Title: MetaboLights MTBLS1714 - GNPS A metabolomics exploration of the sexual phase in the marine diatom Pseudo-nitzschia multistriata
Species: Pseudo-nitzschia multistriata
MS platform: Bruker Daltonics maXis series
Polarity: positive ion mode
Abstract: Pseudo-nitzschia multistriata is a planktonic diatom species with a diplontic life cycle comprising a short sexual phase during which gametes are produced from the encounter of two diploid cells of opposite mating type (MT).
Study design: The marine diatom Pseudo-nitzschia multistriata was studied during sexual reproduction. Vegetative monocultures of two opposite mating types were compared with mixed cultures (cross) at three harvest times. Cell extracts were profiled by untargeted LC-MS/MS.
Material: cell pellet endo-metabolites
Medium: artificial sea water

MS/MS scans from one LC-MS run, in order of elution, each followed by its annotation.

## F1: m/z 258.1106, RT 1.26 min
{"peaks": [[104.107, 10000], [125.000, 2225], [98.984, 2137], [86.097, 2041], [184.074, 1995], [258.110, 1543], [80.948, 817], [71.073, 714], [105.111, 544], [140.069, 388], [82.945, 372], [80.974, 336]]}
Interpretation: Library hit: Glycero-3-phosphocholine; C8H21NO6P; [M]+; C[N+](C)(C)CCOP(=O)(O)OCC(O)CO. Belongs to Lipids and lipid-like molecules / Glycerophospholipids.
Annotated peaks: 258.110 C8H21NO6P+ precursor | 184.074 C5H15NO4P+ (C3H6O2 lost) | 125.000 C2H6O4P+ | 104.107 C5H14NO+ | 98.984 H4O4P+ | 86.097 C5H12N+

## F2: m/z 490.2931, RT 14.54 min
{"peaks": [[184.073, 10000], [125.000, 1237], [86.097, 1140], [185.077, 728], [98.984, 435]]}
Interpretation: The ion is C24H45NO7P+. Class: Glycerophospholipids. Confidence 0.92.
Annotated peaks: 184.073 C5H15NO4P+ | 125.000 C2H6O4P+ | 98.984 H4O4P+ | 86.097 C5H12N+

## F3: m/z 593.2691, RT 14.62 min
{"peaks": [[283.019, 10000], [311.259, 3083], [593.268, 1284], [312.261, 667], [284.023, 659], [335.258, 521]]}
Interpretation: Likely formula C25H47O12P ([M+Na]+, ion C25H47NaO12P+). Class: Glycerophospholipids. Confidence 0.96.
Annotated peaks: 593.268 C25H47NaO12P+ precursor | 311.259 C19H35O3+ | 283.019 C6H13NaO9P+

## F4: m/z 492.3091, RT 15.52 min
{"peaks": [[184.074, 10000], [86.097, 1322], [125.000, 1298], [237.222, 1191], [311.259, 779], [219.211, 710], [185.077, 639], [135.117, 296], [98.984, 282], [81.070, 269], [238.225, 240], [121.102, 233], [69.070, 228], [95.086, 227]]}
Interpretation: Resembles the [M+H]+ spectrum of PC 16:0 (m/z 510.3190); the precursor differs by -H2O. That gives C24H47NO7P+. The scaffold is a hypothesis.
Annotated peaks: 311.259 C19H35O3+ | 184.074 C5H15NO4P+ | 125.000 C2H6O4P+ | 98.984 H4O4P+ | 95.086 C7H11+ | 86.097 C5H12N+ | 81.070 C6H9+
